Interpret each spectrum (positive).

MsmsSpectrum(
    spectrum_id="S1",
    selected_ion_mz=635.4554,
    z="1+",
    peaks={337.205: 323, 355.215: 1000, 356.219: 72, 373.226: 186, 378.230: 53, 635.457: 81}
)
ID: No annotation. Elutes at 7.1 min.

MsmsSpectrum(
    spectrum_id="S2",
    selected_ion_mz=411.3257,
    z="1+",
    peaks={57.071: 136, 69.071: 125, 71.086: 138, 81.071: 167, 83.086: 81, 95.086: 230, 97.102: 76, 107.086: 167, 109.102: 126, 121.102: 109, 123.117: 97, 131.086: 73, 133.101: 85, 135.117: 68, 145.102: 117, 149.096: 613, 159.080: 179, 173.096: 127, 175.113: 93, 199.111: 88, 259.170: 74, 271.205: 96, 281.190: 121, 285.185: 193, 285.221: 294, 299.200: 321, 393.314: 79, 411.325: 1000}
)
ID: The ion is C28H43O2+. Elutes at 7.0 min.
Fragment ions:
  57.071 C4H9+
  69.071 C5H9+
  71.086 C5H11+
  81.071 C6H9+
  83.086 C6H11+
  95.086 C7H11+
  97.102 C7H13+
  107.086 C8H11+
  109.102 C8H13+
  123.117 C9H15+
  131.086 C10H11+
  133.101 C10H13+
  135.117 C10H15+
  145.102 C11H13+
  149.096 C10H13O+
  159.080 C11H11O+
  173.096 C12H13O+
  199.111 C14H15O+
  259.170 C17H23O2+
  281.190 C20H25O+
  285.185 C19H25O2+
  285.221 C20H29O+
  299.200 C20H27O2+
  411.325 C28H43O2+ precursor

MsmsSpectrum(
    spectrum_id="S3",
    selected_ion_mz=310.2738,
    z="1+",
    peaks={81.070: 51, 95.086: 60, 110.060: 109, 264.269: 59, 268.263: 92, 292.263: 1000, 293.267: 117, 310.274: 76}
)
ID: The ion is C19H36NO2+. Elutes at 7.0 min.
Fragment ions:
  81.070 C6H9+
  95.086 C7H11+
  110.060 C6H8NO+
  264.269 C18H34N+ (CH2O2 lost)
  292.263 C19H34NO+ (H2O lost)
  310.274 C19H36NO2+ precursor

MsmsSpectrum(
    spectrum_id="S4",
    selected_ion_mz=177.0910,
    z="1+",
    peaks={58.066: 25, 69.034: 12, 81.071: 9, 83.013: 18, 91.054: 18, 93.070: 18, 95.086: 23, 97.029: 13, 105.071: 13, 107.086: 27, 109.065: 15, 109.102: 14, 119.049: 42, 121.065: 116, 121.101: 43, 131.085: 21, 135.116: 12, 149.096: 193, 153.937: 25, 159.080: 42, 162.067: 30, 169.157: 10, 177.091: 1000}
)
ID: The ion is C11H13O2+. Elutes at 7.1 min.
Fragment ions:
  69.034 C4H5O+
  81.071 C6H9+ (C5H4O2 lost)
  83.013 C4H3O2+ (C7H10 lost)
  91.054 C7H7+ (C4H6O2 lost)
  93.070 C7H9+ (C4H4O2 lost)
  95.086 C7H11+ (C4H2O2 lost)
  97.029 C5H5O2+ (C6H8 lost)
  105.071 C8H9+ (C3H4O2 lost)
  107.086 C8H11+ (C3H2O2 lost)
  109.065 C7H9O+ (C4H4O lost)
  119.049 C8H7O+ (C3H6O lost)
  121.065 C8H9O+ (C3H4O lost)
  131.085 C10H11+ (CH2O2 lost)
  149.096 C10H13O+ (CO lost)
  159.080 C11H11O+ (H2O lost)
  162.067 C10H10O2+•
  177.091 C11H13O2+ precursor

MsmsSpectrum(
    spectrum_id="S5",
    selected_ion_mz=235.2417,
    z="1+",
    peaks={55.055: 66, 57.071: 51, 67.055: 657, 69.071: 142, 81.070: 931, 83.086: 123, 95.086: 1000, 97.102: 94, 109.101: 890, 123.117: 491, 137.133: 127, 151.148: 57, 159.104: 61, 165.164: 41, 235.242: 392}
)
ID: The ion is C17H31+. Elutes at 7.2 min.
Possible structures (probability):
  heptadeca-8,10-dien-7-ol, CCCCCCC=CC=CC(O)CCCCCC as [M+H-H2O]+, p=12%
  heptadeca-9,11-dien-8-ol, CCCCCC=CC=CC(O)CCCCCCC as [M+H-H2O]+, p=12%
  heptadeca-7,9-dien-6-ol, CCCCCCCC=CC=CC(O)CCCCC as [M+H-H2O]+, p=12%
  3Z,6Z,9Z-Heptadecatriene, CCC=CCC=CCC=CCCCCCCC as [M+H]+, p=8%
  not listed, p=56%
Fragment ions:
  55.055 C4H7+
  57.071 C4H9+
  67.055 C5H7+
  69.071 C5H9+
  81.070 C6H9+
  83.086 C6H11+
  95.086 C7H11+
  97.102 C7H13+
  109.101 C8H13+
  123.117 C9H15+
  137.133 C10H17+ (C7H14 lost)
  151.148 C11H19+ (C6H12 lost)
  165.164 C12H21+ (C5H10 lost)
  235.242 C17H31+ precursor

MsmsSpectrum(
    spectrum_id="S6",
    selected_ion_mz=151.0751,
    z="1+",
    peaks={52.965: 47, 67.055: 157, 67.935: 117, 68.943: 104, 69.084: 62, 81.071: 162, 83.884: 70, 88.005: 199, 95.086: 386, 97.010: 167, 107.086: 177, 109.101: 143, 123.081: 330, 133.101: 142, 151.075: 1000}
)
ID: C9H11O2+; most likely C9H10O2 as [M+H]+. No structure assigned. Elutes at 7.6 min.
Possible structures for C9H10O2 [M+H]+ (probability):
  5-oxatricyclo[5.2.1.03,8]dec-1(9)-en-4-one, O=C1OCC2CC3=CC2C1C3, p=29%
  3-methyl-5,6-dihydro-4H-1-benzofuran-2-one, CC1=C2CCCC=C2OC1=O, p=10%
  3-methylidene-4,10-dioxatricyclo[5.2.1.02,6]dec-8-ene, C=C1OCC2C3C=CC(O3)C12, p=8%
  not listed, p=53%
Fragment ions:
  67.055 C5H7+ (C4H4O2 lost)
  81.071 C6H9+ (C3H2O2 lost)
  95.086 C7H11+ (C2O2 lost)
  107.086 C8H11+ (CO2 lost)
  123.081 C8H11O+ (CO lost)
  151.075 C9H11O2+ precursor

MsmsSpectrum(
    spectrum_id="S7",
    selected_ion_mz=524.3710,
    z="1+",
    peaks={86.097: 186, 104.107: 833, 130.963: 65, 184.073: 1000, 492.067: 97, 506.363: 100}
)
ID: Lipid: LPC 18:0 (C26H54NO7P, [M+H]+). Elutes at 6.9 min.
Fragment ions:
  86.097 C5H12N+
  104.107 C5H14NO+
  184.073 C5H15NO4P+
  506.363 C26H53NO6P+ (H2O lost)

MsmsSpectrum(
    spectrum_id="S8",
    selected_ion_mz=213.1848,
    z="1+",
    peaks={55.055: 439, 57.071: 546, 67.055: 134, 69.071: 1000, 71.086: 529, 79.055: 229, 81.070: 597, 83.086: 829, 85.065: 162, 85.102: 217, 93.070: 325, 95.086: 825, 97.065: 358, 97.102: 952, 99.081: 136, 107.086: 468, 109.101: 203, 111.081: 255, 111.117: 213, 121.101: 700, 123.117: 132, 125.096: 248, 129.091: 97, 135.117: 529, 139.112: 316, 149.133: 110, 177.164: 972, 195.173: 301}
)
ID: The ion is C13H25O2+. Elutes at 7.0 min.
Possible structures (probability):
  13-Hydroxytridecanoic acid, O=C(O)CCCCCCCCCCCCO as [M+H-H2O]+, p=4%
  delta-Tridecalactone, CCCCCCCCC1CCCC(=O)O1 as [M+H]+, p=4%
  8-hydroxytridecanoic acid, CCCCCC(O)CCCCCCC(=O)O as [M+H-H2O]+, p=3%
  not listed, p=89%
Fragment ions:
  55.055 C4H7+
  57.071 C4H9+
  67.055 C5H7+
  69.071 C5H9+
  71.086 C5H11+
  79.055 C6H7+
  81.070 C6H9+
  83.086 C6H11+
  85.065 C5H9O+
  85.102 C6H13+
  93.070 C7H9+
  95.086 C7H11+
  97.065 C6H9O+
  97.102 C7H13+
  99.081 C6H11O+
  107.086 C8H11+
  109.101 C8H13+
  111.081 C7H11O+
  111.117 C8H15+
  123.117 C9H15+ (C4H10O2 lost)
  125.096 C8H13O+ (C5H12O lost)
  129.091 C7H13O2+ (C6H12 lost)
  135.117 C10H15+ (C3H10O2 lost)
  139.112 C9H15O+ (C4H10O lost)
  149.133 C11H17+ (C2H8O2 lost)
  177.164 C13H21+ (2 H2O lost)

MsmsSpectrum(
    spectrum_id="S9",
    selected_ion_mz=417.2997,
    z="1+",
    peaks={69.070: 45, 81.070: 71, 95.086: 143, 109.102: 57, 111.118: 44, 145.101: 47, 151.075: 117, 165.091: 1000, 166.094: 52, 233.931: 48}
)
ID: C26H41O4+; most likely C26H40O4 as [M+H]+. No structure assigned. Elutes at 7.4 min.
Fragment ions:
  69.070 C5H9+
  81.070 C6H9+
  95.086 C7H11+
  109.102 C8H13+
  111.118 C8H15+
  145.101 C11H13+
  151.075 C9H11O2+
  165.091 C10H13O2+

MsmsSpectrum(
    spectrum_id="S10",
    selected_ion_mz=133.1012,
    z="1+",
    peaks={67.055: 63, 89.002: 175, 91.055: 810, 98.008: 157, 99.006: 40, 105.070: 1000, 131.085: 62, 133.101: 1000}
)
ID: The ion is C10H13+. Elutes at 7.1 min.
Fragment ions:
  67.055 C5H7+ (C5H6 lost)
  91.055 C7H7+ (C3H6 lost)
  105.070 C8H9+ (C2H4 lost)
  133.101 C10H13+ precursor

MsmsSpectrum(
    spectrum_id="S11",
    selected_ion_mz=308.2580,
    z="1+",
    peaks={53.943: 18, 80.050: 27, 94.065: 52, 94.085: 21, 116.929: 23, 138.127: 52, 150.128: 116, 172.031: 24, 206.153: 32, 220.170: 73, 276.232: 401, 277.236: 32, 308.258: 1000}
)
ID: C19H34NO2+; most likely C19H33NO2 as [M+H]+. No structure assigned. Elutes at 7.7 min.
Possible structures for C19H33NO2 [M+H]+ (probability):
  methyl 9-(5-pentyl-1H-pyrrol-2-yl)nonanoate, CCCCCc1ccc(CCCCCCCCC(=O)OC)[nH]1, p=35%
  CCCCCc1cc(CCCCCCCCC(=O)OC)c[nH]1 (in silico), p=3%
  not listed, p=62%
Fragment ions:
  80.050 C5H6N+
  94.065 C6H8N+
  138.127 C9H16N+
  150.128 C10H16N+
  220.170 C14H22NO+ (C5H12O lost)
  276.232 C18H30NO+ (CH4O lost)
  308.258 C19H34NO2+ precursor

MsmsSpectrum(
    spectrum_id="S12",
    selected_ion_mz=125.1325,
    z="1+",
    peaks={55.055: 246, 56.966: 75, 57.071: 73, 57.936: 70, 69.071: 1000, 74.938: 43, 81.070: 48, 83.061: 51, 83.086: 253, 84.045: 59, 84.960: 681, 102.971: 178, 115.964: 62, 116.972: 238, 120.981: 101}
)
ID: The ion is C9H17+. Elutes at 7.2 min.
Fragment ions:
  55.055 C4H7+ (C5H10 lost)
  57.071 C4H9+ (C5H8 lost)
  69.071 C5H9+ (C4H8 lost)
  81.070 C6H9+ (C3H8 lost)
  83.086 C6H11+ (C3H6 lost)

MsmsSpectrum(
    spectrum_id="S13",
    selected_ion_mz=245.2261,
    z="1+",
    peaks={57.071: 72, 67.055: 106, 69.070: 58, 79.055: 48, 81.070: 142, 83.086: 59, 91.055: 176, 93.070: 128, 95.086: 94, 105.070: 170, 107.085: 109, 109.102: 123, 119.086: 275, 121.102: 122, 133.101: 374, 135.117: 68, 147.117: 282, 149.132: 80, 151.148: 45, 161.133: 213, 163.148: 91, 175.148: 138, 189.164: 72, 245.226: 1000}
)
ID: The ion is C18H29+. Elutes at 7.2 min.
Fragment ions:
  57.071 C4H9+
  67.055 C5H7+
  69.070 C5H9+
  79.055 C6H7+
  81.070 C6H9+
  83.086 C6H11+
  91.055 C7H7+
  93.070 C7H9+
  95.086 C7H11+
  105.070 C8H9+
  107.085 C8H11+
  109.102 C8H13+
  119.086 C9H11+
  133.101 C10H13+
  135.117 C10H15+
  147.117 C11H15+ (C7H14 lost)
  149.132 C11H17+ (C7H12 lost)
  151.148 C11H19+ (C7H10 lost)
  161.133 C12H17+ (C6H12 lost)
  163.148 C12H19+ (C6H10 lost)
  175.148 C13H19+ (C5H10 lost)
  189.164 C14H21+ (C4H8 lost)
  245.226 C18H29+ precursor

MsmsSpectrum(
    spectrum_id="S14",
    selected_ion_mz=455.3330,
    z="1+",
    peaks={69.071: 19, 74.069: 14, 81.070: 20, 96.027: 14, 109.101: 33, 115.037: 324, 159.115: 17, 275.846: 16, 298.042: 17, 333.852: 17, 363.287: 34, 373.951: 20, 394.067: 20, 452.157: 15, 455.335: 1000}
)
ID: C24H48NaO6+; most likely C24H48O6 as [M+Na]+. No structure assigned. Elutes at 7.0 min.
Fragment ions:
  69.071 C5H9+
  81.070 C6H9+
  109.101 C8H13+
  115.037 C3H8NaO3+
  363.287 C21H40NaO3+ (C3H8O3 lost)
  455.335 C24H48NaO6+ precursor

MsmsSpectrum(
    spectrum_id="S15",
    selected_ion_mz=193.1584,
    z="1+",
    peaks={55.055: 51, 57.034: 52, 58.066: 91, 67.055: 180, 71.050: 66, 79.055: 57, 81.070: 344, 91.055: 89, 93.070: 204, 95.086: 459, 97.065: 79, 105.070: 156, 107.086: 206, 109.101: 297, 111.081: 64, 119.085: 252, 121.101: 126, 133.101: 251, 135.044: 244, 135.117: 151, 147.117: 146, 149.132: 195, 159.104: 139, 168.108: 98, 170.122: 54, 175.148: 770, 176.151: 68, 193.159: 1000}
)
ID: The ion is C13H21O+. Elutes at 7.1 min.
Fragment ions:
  55.055 C4H7+
  57.034 C3H5O+
  67.055 C5H7+
  71.050 C4H7O+
  79.055 C6H7+
  81.070 C6H9+
  91.055 C7H7+
  93.070 C7H9+
  95.086 C7H11+ (C6H10O lost)
  97.065 C6H9O+ (C7H12 lost)
  105.070 C8H9+ (C5H12O lost)
  107.086 C8H11+ (C5H10O lost)
  109.101 C8H13+ (C5H8O lost)
  111.081 C7H11O+ (C6H10 lost)
  119.085 C9H11+ (C4H10O lost)
  133.101 C10H13+ (C3H8O lost)
  135.117 C10H15+ (C3H6O lost)
  147.117 C11H15+ (C2H6O lost)
  149.132 C11H17+ (C2H4O lost)
  175.148 C13H19+ (H2O lost)
  193.159 C13H21O+ precursor

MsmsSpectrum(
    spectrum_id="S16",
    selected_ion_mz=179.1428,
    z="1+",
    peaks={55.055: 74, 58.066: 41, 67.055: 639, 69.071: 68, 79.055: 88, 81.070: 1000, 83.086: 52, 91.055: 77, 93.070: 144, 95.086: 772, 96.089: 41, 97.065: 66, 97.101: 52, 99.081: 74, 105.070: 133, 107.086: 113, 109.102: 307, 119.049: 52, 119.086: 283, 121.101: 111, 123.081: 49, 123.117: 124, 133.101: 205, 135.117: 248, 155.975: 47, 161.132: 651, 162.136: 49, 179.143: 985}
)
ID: The ion is C12H19O+. Elutes at 7.1 min.
Fragment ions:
  55.055 C4H7+
  67.055 C5H7+
  69.071 C5H9+
  79.055 C6H7+
  81.070 C6H9+ (C6H10O lost)
  83.086 C6H11+ (C6H8O lost)
  91.055 C7H7+ (C5H12O lost)
  93.070 C7H9+ (C5H10O lost)
  95.086 C7H11+ (C5H8O lost)
  97.065 C6H9O+ (C6H10 lost)
  97.101 C7H13+ (C5H6O lost)
  99.081 C6H11O+ (C6H8 lost)
  105.070 C8H9+ (C4H10O lost)
  107.086 C8H11+ (C4H8O lost)
  109.102 C8H13+ (C4H6O lost)
  119.086 C9H11+ (C3H8O lost)
  123.081 C8H11O+ (C4H8 lost)
  123.117 C9H15+ (C3H4O lost)
  133.101 C10H13+ (C2H6O lost)
  135.117 C10H15+ (C2H4O lost)
  161.132 C12H17+ (H2O lost)
  179.143 C12H19O+ precursor

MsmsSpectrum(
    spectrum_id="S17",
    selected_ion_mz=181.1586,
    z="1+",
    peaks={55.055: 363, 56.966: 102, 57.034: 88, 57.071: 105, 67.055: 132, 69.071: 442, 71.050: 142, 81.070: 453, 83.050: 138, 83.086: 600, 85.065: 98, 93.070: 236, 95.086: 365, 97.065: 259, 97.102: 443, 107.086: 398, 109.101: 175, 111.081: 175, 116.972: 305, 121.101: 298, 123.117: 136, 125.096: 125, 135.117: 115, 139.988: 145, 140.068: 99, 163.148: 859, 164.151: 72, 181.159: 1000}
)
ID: The ion is C12H21O+. Elutes at 6.9 min.
Fragment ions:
  55.055 C4H7+
  57.034 C3H5O+
  57.071 C4H9+
  67.055 C5H7+
  69.071 C5H9+
  71.050 C4H7O+
  81.070 C6H9+
  83.050 C5H7O+ (C7H14 lost)
  83.086 C6H11+ (C6H10O lost)
  85.065 C5H9O+ (C7H12 lost)
  93.070 C7H9+ (C5H12O lost)
  95.086 C7H11+ (C5H10O lost)
  97.065 C6H9O+ (C6H12 lost)
  97.102 C7H13+ (C5H8O lost)
  107.086 C8H11+ (C4H10O lost)
  109.101 C8H13+ (C4H8O lost)
  111.081 C7H11O+ (C5H10 lost)
  123.117 C9H15+ (C3H6O lost)
  125.096 C8H13O+ (C4H8 lost)
  135.117 C10H15+ (C2H6O lost)
  163.148 C12H19+ (H2O lost)
  181.159 C12H21O+ precursor

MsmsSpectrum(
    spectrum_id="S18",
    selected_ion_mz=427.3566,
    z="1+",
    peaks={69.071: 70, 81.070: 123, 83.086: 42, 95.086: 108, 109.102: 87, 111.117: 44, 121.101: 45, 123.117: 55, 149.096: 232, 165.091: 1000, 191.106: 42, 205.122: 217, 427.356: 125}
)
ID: The ion is C29H47O2+. Elutes at 7.1 min.
Fragment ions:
  69.071 C5H9+
  81.070 C6H9+
  83.086 C6H11+
  95.086 C7H11+
  109.102 C8H13+
  111.117 C8H15+
  123.117 C9H15+
  149.096 C10H13O+
  165.091 C10H13O2+
  205.122 C13H17O2+
  427.356 C29H47O2+ precursor

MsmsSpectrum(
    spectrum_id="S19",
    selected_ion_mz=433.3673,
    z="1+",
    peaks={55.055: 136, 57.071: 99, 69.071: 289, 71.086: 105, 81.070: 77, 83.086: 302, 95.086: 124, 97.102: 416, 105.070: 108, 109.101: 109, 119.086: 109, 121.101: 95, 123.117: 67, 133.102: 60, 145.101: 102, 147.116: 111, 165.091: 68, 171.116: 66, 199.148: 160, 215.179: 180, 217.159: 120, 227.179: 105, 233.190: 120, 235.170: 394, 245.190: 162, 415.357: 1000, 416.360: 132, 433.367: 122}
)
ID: Ion formula probably C28H49O3+. Elutes at 7.0 min.
Fragment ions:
  55.055 C4H7+
  57.071 C4H9+
  69.071 C5H9+
  71.086 C5H11+
  81.070 C6H9+
  83.086 C6H11+
  95.086 C7H11+
  97.102 C7H13+
  105.070 C8H9+
  109.101 C8H13+
  119.086 C9H11+
  123.117 C9H15+
  133.102 C10H13+
  145.101 C11H13+
  147.116 C11H15+
  165.091 C10H13O2+
  171.116 C13H15+
  199.148 C15H19+
  215.179 C16H23+
  217.159 C15H21O+
  227.179 C17H23+
  233.190 C16H25O+
  235.170 C15H23O2+
  245.190 C17H25O+
  415.357 C28H47O2+ (H2O lost)
  433.367 C28H49O3+ precursor

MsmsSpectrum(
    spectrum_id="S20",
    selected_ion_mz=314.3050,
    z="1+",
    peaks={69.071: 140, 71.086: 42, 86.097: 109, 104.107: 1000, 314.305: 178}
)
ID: C19H40NO2+; most likely C19H39NO2 as [M+H]+. No structure assigned. Elutes at 7.2 min.
Possible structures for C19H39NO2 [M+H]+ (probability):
  N-[(2R)-1-hydroxy-3-methylbutan-2-yl]tetradecanamide, CCCCCCCCCCCCCC(=O)NC(CO)C(C)C, p=16%
  not listed, p=84%
Fragment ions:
  69.071 C5H9+
  71.086 C5H11+
  86.097 C5H12N+
  104.107 C5H14NO+
  314.305 C19H40NO2+ precursor

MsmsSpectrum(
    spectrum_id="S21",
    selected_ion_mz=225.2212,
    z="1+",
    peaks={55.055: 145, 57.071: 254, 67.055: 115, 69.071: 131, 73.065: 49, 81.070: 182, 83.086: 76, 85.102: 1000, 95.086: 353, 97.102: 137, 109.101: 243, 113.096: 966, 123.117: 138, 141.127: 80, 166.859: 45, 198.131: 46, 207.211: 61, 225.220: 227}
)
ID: The ion is C15H29O+. Elutes at 7.4 min.
Fragment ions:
  55.055 C4H7+
  57.071 C4H9+
  67.055 C5H7+
  69.071 C5H9+
  73.065 C4H9O+
  81.070 C6H9+
  83.086 C6H11+
  85.102 C6H13+
  95.086 C7H11+
  97.102 C7H13+
  109.101 C8H13+
  113.096 C7H13O+
  123.117 C9H15+
  141.127 C9H17O+ (C6H12 lost)
  207.211 C15H27+ (H2O lost)
  225.220 C15H29O+ precursor

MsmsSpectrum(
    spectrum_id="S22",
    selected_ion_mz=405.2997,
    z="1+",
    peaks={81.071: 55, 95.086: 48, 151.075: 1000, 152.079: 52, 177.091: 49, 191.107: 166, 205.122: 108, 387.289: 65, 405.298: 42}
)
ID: The ion is C25H41O4+. Elutes at 7.3 min.
Fragment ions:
  81.071 C6H9+
  95.086 C7H11+
  151.075 C9H11O2+
  177.091 C11H13O2+
  191.107 C12H15O2+
  205.122 C13H17O2+
  387.289 C25H39O3+ (H2O lost)
  405.298 C25H41O4+ precursor

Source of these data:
Sample origin: Rattus norvegicus
Mass spectrometer: Q Exactive
Study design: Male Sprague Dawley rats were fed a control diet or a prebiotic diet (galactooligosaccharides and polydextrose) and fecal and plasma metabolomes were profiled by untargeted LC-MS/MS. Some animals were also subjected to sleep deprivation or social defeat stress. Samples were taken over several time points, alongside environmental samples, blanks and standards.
Extract: methanol-water methanol-water (1:1)
Sleep: ad libitum
Method: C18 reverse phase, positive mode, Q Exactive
Treatment: prebiotic diet (GOS and polydextrose)
Latitude and longitude as deposited: 42.06 N, 87.67 W
Strain: Sprague Dawley
Time: time point 3
Material: feces
Dataset: ONR Primary - Stool and Plasma
